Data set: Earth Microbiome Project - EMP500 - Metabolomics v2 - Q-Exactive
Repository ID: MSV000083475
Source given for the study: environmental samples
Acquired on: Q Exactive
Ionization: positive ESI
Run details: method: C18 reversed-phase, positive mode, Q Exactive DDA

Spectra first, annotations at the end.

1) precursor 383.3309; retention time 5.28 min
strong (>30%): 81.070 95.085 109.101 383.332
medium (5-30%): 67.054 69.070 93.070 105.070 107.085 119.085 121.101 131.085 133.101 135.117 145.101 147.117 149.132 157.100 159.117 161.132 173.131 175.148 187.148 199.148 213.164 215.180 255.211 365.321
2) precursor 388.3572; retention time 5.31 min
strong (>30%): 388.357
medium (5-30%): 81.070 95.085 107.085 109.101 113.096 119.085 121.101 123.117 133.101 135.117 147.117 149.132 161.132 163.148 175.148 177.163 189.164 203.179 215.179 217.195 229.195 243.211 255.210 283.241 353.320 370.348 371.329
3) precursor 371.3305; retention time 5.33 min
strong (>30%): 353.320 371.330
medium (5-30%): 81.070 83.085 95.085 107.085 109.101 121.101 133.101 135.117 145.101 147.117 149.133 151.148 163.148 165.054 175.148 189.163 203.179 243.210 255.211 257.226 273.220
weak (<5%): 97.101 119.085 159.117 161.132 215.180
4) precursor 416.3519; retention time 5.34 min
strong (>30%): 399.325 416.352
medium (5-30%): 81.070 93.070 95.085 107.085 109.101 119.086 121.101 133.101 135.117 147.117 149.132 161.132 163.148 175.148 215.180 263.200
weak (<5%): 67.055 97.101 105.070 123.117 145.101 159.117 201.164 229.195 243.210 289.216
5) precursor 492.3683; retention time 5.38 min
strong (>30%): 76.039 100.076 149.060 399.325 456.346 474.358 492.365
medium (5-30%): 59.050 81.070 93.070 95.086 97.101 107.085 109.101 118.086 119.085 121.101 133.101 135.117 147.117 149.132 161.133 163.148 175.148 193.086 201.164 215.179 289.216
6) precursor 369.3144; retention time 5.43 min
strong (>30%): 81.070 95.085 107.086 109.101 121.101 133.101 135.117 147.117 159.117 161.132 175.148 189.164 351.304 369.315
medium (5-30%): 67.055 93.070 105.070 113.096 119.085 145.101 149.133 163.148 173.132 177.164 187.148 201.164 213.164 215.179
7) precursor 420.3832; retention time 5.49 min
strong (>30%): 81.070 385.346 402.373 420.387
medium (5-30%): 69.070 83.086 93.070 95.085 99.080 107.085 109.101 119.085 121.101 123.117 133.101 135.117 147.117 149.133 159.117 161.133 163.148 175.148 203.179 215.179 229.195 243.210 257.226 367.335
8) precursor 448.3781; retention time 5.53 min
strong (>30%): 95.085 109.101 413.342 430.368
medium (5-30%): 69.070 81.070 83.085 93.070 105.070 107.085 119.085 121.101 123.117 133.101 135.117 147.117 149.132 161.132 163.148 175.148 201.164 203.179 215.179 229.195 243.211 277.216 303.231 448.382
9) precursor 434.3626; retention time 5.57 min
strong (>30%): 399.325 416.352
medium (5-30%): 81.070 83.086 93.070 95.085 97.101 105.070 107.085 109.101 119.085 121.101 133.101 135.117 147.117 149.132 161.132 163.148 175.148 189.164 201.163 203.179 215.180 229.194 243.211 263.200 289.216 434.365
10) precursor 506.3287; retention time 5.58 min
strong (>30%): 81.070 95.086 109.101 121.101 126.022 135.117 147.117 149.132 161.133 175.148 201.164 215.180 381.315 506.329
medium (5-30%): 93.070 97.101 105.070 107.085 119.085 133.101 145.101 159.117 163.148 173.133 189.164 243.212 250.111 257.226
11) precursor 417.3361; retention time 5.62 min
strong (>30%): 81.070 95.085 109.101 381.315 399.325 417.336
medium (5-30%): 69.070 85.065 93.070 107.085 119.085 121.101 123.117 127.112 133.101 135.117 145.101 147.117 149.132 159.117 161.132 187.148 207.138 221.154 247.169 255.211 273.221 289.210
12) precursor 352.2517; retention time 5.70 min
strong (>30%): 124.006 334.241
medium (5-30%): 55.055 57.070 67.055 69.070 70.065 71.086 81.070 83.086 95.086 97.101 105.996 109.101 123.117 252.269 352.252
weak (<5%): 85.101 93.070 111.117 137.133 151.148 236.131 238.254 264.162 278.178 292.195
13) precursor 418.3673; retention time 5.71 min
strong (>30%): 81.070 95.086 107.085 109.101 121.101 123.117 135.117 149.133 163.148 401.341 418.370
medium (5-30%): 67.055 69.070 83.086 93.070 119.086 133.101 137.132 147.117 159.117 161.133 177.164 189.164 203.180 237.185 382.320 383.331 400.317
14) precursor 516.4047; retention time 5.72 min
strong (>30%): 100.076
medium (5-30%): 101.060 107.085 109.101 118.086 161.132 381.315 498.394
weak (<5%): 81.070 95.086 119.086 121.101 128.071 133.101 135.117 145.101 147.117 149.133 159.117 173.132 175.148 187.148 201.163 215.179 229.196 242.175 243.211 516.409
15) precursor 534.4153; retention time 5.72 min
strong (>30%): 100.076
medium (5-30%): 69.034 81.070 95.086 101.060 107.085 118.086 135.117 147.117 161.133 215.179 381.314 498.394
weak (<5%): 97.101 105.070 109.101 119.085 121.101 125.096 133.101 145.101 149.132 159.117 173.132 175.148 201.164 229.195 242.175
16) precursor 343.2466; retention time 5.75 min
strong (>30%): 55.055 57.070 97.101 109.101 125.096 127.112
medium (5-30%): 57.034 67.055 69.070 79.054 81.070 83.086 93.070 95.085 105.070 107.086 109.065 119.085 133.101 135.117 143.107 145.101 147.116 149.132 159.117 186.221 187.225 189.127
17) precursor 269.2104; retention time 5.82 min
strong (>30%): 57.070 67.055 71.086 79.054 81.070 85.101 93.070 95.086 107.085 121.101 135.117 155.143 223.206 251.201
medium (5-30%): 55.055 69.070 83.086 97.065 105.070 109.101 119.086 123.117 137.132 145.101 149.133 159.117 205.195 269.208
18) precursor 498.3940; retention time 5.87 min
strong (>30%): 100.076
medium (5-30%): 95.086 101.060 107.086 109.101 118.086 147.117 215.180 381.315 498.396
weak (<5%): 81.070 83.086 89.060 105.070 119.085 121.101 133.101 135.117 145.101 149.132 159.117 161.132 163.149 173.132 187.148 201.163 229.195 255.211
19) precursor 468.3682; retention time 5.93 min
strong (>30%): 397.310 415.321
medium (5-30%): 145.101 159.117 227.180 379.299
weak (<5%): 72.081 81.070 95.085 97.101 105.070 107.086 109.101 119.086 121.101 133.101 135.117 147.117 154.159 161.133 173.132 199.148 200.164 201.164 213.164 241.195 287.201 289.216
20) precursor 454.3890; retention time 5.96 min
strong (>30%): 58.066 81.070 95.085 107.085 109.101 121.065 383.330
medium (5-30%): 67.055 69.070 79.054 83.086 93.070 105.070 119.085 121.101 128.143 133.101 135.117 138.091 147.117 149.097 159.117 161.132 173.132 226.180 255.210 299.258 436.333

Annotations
1 (383.3309): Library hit: 24-oxocholesterol (LMST01010133); C27H44O2; [M+H-H2O]+; CC(C)C(=O)CCC(C)C1CCC2C3CC=C4CC(O)CCC4(C)C3CCC12C.
Assigned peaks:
  383.332 C27H43O+ (precursor)
  365.321 C27H41+
  255.211 C19H27+
  215.180 C16H23+
  213.164 C16H21+
  199.148 C15H19+
  187.148 C14H19+
  175.148 C13H19+
  173.131 C13H17+
  161.132 C12H17+
  159.117 C12H15+
  157.100 C12H13+
  149.132 C11H17+
  147.117 C11H15+
  145.101 C11H13+
  135.117 C10H15+
  131.085 C10H11+
  119.085 C9H11+
  109.101 C8H13+
  107.085 C8H11+
  105.070 C8H9+
  95.085 C7H11+
  93.070 C7H9+
  81.070 C6H9+
  69.070 C5H9+
  67.054 C5H7+
2 (388.3572): Likely formula C26H45NO ([M+H]+, ion C26H46NO+).
Possible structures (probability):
  CCC(=O)CCC(C)C1CCC2C3CCC4CC(N)CCC4(C)C3CCC12C as [M+H]+ (in silico): 0.09
  CCC(=O)CCC(C)C1CCC2C3CC=C4CCCCC4(C)C3CCC12C as [M+NH4]+: 0.07
  CC(CCC(C)(C)O)C1CCC2C3CC=C4CC(N)CCC4(C)C3CCC12C as [M+H]+: 0.04
  other: 0.80
Assigned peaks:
  388.357 C26H46NO+ (precursor)
  371.329 C26H43O+
  370.348 C26H44N+
  353.320 C26H41+
  243.211 C18H27+
  229.195 C17H25+
  217.195 C16H25+
  215.179 C16H23+
  203.179 C15H23+
  189.164 C14H21+
  177.163 C13H21+
  175.148 C13H19+
  163.148 C12H19+
  161.132 C12H17+
  149.132 C11H17+
  147.117 C11H15+
  135.117 C10H15+
  123.117 C9H15+
  119.085 C9H11+
  113.096 C7H13O+
  109.101 C8H13+
  107.085 C8H11+
  95.085 C7H11+
  81.070 C6H9+
3 (371.3305): The ion is C26H43O+.
Assigned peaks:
  371.330 C26H43O+ (precursor)
  353.320 C26H41+
  273.220 C19H29O+
  257.226 C19H29+
  255.211 C19H27+
  243.210 C18H27+
  215.180 C16H23+
  203.179 C15H23+
  189.163 C14H21+
  175.148 C13H19+
  163.148 C12H19+
  161.132 C12H17+
  159.117 C12H15+
  151.148 C11H19+
  149.133 C11H17+
  147.117 C11H15+
  145.101 C11H13+
  135.117 C10H15+
  119.085 C9H11+
  109.101 C8H13+
  107.085 C8H11+
  97.101 C7H13+
  95.085 C7H11+
  83.085 C6H11+
  81.070 C6H9+
4 (416.3519): The ion is C27H46NO2+.
Assigned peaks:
  416.352 C27H46NO2+ (precursor)
  399.325 C27H43O2+
  289.216 C19H29O2+
  263.200 C17H27O2+
  243.210 C18H27+
  229.195 C17H25+
  215.180 C16H23+
  201.164 C15H21+
  175.148 C13H19+
  163.148 C12H19+
  161.132 C12H17+
  159.117 C12H15+
  149.132 C11H17+
  147.117 C11H15+
  145.101 C11H13+
  135.117 C10H15+
  123.117 C9H15+
  119.086 C9H11+
  109.101 C8H13+
  107.085 C8H11+
  105.070 C8H9+
  97.101 C7H13+
  95.085 C7H11+
  93.070 C7H9+
  81.070 C6H9+
  67.055 C5H7+
5 (492.3683): Likely formula C29H49NO5 ([M+H]+, ion C29H50NO5+).
Possible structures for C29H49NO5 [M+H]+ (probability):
  CC(C)C(NC1CCC2(C)C(C1)CC(O)C1C2CCC2(C)C(C(C)CCC(=O)O)CCC12)C(=O)O: 0.22
  CC(CCCC(C)C1CCC2C3C(O)CC4CC(NCC(=O)O)CCC4(C)C3CCC12C)C(=O)O (in silico): 0.06
  other: 0.72
Assigned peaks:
  492.365 C29H50NO5+ (precursor)
  474.358 C29H48NO4+
  456.346 C29H46NO3+
  399.325 C27H43O2+
  289.216 C19H29O2+
  215.179 C16H23+
  201.164 C15H21+
  193.086 C11H13O3+
  175.148 C13H19+
  163.148 C12H19+
  161.133 C12H17+
  149.132 C11H17+
  149.060 C9H9O2+
  147.117 C11H15+
  135.117 C10H15+
  119.085 C9H11+
  118.086 C5H12NO2+
  109.101 C8H13+
  107.085 C8H11+
  100.076 C5H10NO+
  97.101 C7H13+
  95.086 C7H11+
  93.070 C7H9+
  81.070 C6H9+
  76.039 C2H6NO2+
  59.050 C3H7O+
6 (369.3144): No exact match. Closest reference: 24-oxocholesterol (LMST01010133), CC(C)C(=O)CCC(C)C1CCC2C3CC=C4CC(O)CCC4(C)C3CCC12C ([M+H-H2O]+ 383.3308), shifted by -14.0157 (-CH2). Ion formula C26H41O+. The link is tentative.
Assigned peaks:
  369.315 C26H41O+ (precursor)
  351.304 C26H39+
  215.179 C16H23+
  213.164 C16H21+
  201.164 C15H21+
  189.164 C14H21+
  187.148 C14H19+
  177.164 C13H21+
  175.148 C13H19+
  173.132 C13H17+
  163.148 C12H19+
  161.132 C12H17+
  159.117 C12H15+
  149.133 C11H17+
  147.117 C11H15+
  145.101 C11H13+
  135.117 C10H15+
  119.085 C9H11+
  113.096 C7H13O+
  109.101 C8H13+
  107.086 C8H11+
  105.070 C8H9+
  95.085 C7H11+
  93.070 C7H9+
  81.070 C6H9+
  67.055 C5H7+
7 (420.3832): The ion is C27H50NO2+.
Assigned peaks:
  420.387 C27H50NO2+ (precursor)
  402.373 C27H48NO+
  385.346 C27H45O+
  367.335 C27H43+
  229.195 C17H25+
  215.179 C16H23+
  203.179 C15H23+
  175.148 C13H19+
  163.148 C12H19+
  161.133 C12H17+
  159.117 C12H15+
  149.133 C11H17+
  147.117 C11H15+
  135.117 C10H15+
  123.117 C9H15+
  119.085 C9H11+
  109.101 C8H13+
  107.085 C8H11+
  99.080 C6H11O+
  95.085 C7H11+
  93.070 C7H9+
  83.086 C6H11+
  81.070 C6H9+
  69.070 C5H9+
8 (448.3781): The ion is C28H50NO3+.
Assigned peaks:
  448.382 C28H50NO3+ (precursor)
  430.368 C28H48NO2+
  413.342 C28H45O2+
  303.231 C20H31O2+
  277.216 C18H29O2+
  243.211 C18H27+
  229.195 C17H25+
  215.179 C16H23+
  203.179 C15H23+
  201.164 C15H21+
  175.148 C13H19+
  163.148 C12H19+
  161.132 C12H17+
  149.132 C11H17+
  147.117 C11H15+
  135.117 C10H15+
  123.117 C9H15+
  119.085 C9H11+
  109.101 C8H13+
  107.085 C8H11+
  105.070 C8H9+
  95.085 C7H11+
  93.070 C7H9+
  83.085 C6H11+
  81.070 C6H9+
  69.070 C5H9+
9 (434.3626): The ion is C27H48NO3+. Class: Steroids and steroid derivatives.
Assigned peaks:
  434.365 C27H48NO3+ (precursor)
  416.352 C27H46NO2+
  399.325 C27H43O2+
  289.216 C19H29O2+
  263.200 C17H27O2+
  243.211 C18H27+
  229.194 C17H25+
  215.180 C16H23+
  203.179 C15H23+
  201.163 C15H21+
  189.164 C14H21+
  175.148 C13H19+
  163.148 C12H19+
  161.132 C12H17+
  149.132 C11H17+
  147.117 C11H15+
  135.117 C10H15+
  119.085 C9H11+
  109.101 C8H13+
  107.085 C8H11+
  105.070 C8H9+
  97.101 C7H13+
  95.085 C7H11+
  93.070 C7H9+
  83.086 C6H11+
  81.070 C6H9+
10 (506.3287): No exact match. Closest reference: (((7a,12b)-7,12-dihydroxy-24-oxocholan-24-yl)amino)ethanesulfonic acid, CC(CCC(=O)NCCS(=O)(=O)O)C1CCC2C3C(O)CC4CCCCC4(C)C3CC(O)C12C ([M+H-2H2O]+ 464.2829), shifted by +42.0470 (+C3H6). Ion formula C29H48NO4S+. Treat the relationship as a lead only.
Assigned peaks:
  506.329 C29H48NO4S+ (precursor)
  381.315 C27H41O+
  257.226 C19H29+
  250.111 C10H20NO4S+
  243.212 C18H27+
  215.180 C16H23+
  201.164 C15H21+
  189.164 C14H21+
  175.148 C13H19+
  173.133 C13H17+
  163.148 C12H19+
  161.133 C12H17+
  159.117 C12H15+
  149.132 C11H17+
  147.117 C11H15+
  145.101 C11H13+
  135.117 C10H15+
  126.022 C2H8NO3S+
  119.085 C9H11+
  109.101 C8H13+
  107.085 C8H11+
  105.070 C8H9+
  97.101 C7H13+
  95.086 C7H11+
  93.070 C7H9+
  81.070 C6H9+
11 (417.3361): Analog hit: 22R-hydroxycholesterol (LMST01010086) | CC(C)CCC(O)C(C)C1CCC2C3CC=C4CC(O)CCC4(C)C3CCC12C | [M+H-H2O]+ | delta +31.9898 | +O2. Ion formula C27H45O3+. Most simply two more oxygens, position undetermined. The link is tentative.
Assigned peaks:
  417.336 C27H45O3+ (precursor)
  399.325 C27H43O2+
  255.211 C19H27+
  247.169 C16H23O2+
  221.154 C14H21O2+
  207.138 C13H19O2+
  187.148 C14H19+
  161.132 C12H17+
  159.117 C12H15+
  149.132 C11H17+
  147.117 C11H15+
  145.101 C11H13+
  135.117 C10H15+
  123.117 C9H15+
  119.085 C9H11+
  109.101 C8H13+
  107.085 C8H11+
  95.085 C7H11+
  93.070 C7H9+
  81.070 C6H9+
  69.070 C5H9+
12 (352.2517): Likely formula C17H37NO4S ([M+H]+, ion C17H38NO4S+).
Possible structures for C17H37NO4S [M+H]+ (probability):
  Capnine, CC(C)CCCCCCCCCCCC(O)C(N)CS(=O)(=O)O: 0.30
  CCCCCCCCCCCCCCC(O)C(N)CS(=O)(=O)O (in silico): 0.08
  other: 0.62
Assigned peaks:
  352.252 C17H38NO4S+ (precursor)
  334.241 C17H36NO3S+
  252.269 C17H34N+
  124.006 C2H6NO3S+
  123.117 C9H15+
  109.101 C8H13+
  105.996 C2H4NO2S+
  97.101 C7H13+
  95.086 C7H11+
  83.086 C6H11+
  81.070 C6H9+
  71.086 C5H11+
  70.065 C4H8N+
  69.070 C5H9+
  67.055 C5H7+
  57.070 C4H9+
  55.055 C4H7+
13 (418.3673): The ion is C27H48NO2+.
Assigned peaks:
  418.370 C27H48NO2+ (precursor)
  401.341 C27H45O2+
  383.331 C27H43O+
  237.185 C15H25O2+
  203.180 C15H23+
  189.164 C14H21+
  177.164 C13H21+
  163.148 C12H19+
  161.133 C12H17+
  159.117 C12H15+
  149.133 C11H17+
  147.117 C11H15+
  137.132 C10H17+
  135.117 C10H15+
  123.117 C9H15+
  119.086 C9H11+
  109.101 C8H13+
  107.085 C8H11+
  95.086 C7H11+
  93.070 C7H9+
  83.086 C6H11+
  81.070 C6H9+
  69.070 C5H9+
  67.055 C5H7+
14 (516.4047): The ion is C32H54NO4+.
Assigned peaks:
  516.409 C32H54NO4+ (precursor)
  498.394 C32H52NO3+
  381.315 C27H41O+
  161.132 C12H17+
  159.117 C12H15+
  147.117 C11H15+
  135.117 C10H15+
  128.071 C6H10NO2+
  118.086 C5H12NO2+
  109.101 C8H13+
  107.085 C8H11+
  101.060 C5H9O2+
  100.076 C5H10NO+
  95.086 C7H11+
15 (534.4153): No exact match. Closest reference: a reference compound, CC(CCC(=O)NCCCCC(=O)O)C1CCC2C3C(O)CC4CC(O)CCC4(C)C3CCC12C ([M+H]+ 492.3684), shifted by +42.0470 (+C3H6). Formula C32H55NO5, [M+H]+. The link is tentative.
Assigned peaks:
  242.175 C13H24NO3+
  229.195 C17H25+
  215.179 C16H23+
  201.164 C15H21+
  175.148 C13H19+
  173.132 C13H17+
  161.133 C12H17+
  159.117 C12H15+
  149.132 C11H17+
  147.117 C11H15+
  145.101 C11H13+
  135.117 C10H15+
  119.085 C9H11+
  118.086 C5H12NO2+
  109.101 C8H13+
  107.085 C8H11+
  105.070 C8H9+
  101.060 C5H9O2+
  100.076 C5H10NO+
  97.101 C7H13+
  95.086 C7H11+
  81.070 C6H9+
16 (343.2466): The ion is C19H35O5+.
Assigned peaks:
  159.117 C12H15+
  149.132 C11H17+
  147.116 C11H15+
  145.101 C11H13+
  143.107 C8H15O2+
  135.117 C10H15+
  127.112 C8H15O+
  125.096 C8H13O+
  119.085 C9H11+
  109.101 C8H13+
  109.065 C7H9O+
  107.086 C8H11+
  105.070 C8H9+
  97.101 C7H13+
  95.085 C7H11+
  93.070 C7H9+
  83.086 C6H11+
  81.070 C6H9+
  79.054 C6H7+
  69.070 C5H9+
  67.055 C5H7+
  57.070 C4H9+
  57.034 C3H5O+
  55.055 C4H7+
17 (269.2104): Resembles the [M+H-H2O]+ spectrum of 8-hydroxy-8-(3-octyloxiran-2-yl)octanoic acid (CCCCCCCCC1OC1C(O)CCCCCCC(=O)O, m/z 297.2424); the precursor differs by -C2H4. That gives C16H29O3+. The link is tentative.
Assigned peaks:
  269.208 C16H29O3+ (precursor)
  251.201 C16H27O2+
  223.206 C15H27O+
  205.195 C15H25+
  155.143 C10H19O+
  149.133 C11H17+
  145.101 C11H13+
  137.132 C10H17+
  135.117 C10H15+
  123.117 C9H15+
  119.086 C9H11+
  109.101 C8H13+
  107.085 C8H11+
  105.070 C8H9+
  97.065 C6H9O+
  95.086 C7H11+
  93.070 C7H9+
  85.101 C6H13+
  83.086 C6H11+
  81.070 C6H9+
  79.054 C6H7+
  71.086 C5H11+
  69.070 C5H9+
  67.055 C5H7+
  57.070 C4H9+
  55.055 C4H7+
18 (498.3940): The ion is C32H52NO3+.
Assigned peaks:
  498.396 C32H52NO3+ (precursor)
  381.315 C27H41O+
  215.180 C16H23+
  161.132 C12H17+
  147.117 C11H15+
  118.086 C5H12NO2+
  109.101 C8H13+
  107.086 C8H11+
  101.060 C5H9O2+
  100.076 C5H10NO+
  95.086 C7H11+
  81.070 C6H9+
19 (468.3682): [M+NH4]+ of trihydroxycholestanoic acid (C27H46O5); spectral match. CC(CCCC(C)C1CCC2C3C(O)CC4CC(O)CCC4(C)C3CC(O)C12C)C(=O)O.
Assigned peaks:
  415.321 C27H43O3+
  397.310 C27H41O2+
  379.299 C27H39O+
  241.195 C18H25+
  227.180 C17H23+
  213.164 C16H21+
  201.164 C15H21+
  199.148 C15H19+
  173.132 C13H17+
  161.133 C12H17+
  159.117 C12H15+
  147.117 C11H15+
  145.101 C11H13+
  135.117 C10H15+
  119.086 C9H11+
  109.101 C8H13+
  107.086 C8H11+
  105.070 C8H9+
  97.101 C7H13+
  95.085 C7H11+
  81.070 C6H9+
20 (454.3890): Tentative composition C27H52NO4+.
Assigned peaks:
  383.330 C27H43O+
  299.258 C18H35O3+
  226.180 C13H24NO2+
  173.132 C13H17+
  161.132 C12H17+
  159.117 C12H15+
  149.097 C10H13O+
  147.117 C11H15+
  138.091 C8H12NO+
  135.117 C10H15+
  128.143 C8H18N+
  121.065 C8H9O+
  119.085 C9H11+
  109.101 C8H13+
  107.085 C8H11+
  105.070 C8H9+
  95.085 C7H11+
  93.070 C7H9+
  83.086 C6H11+
  81.070 C6H9+
  79.054 C6H7+
  69.070 C5H9+
  67.055 C5H7+
  58.066 C3H8N+
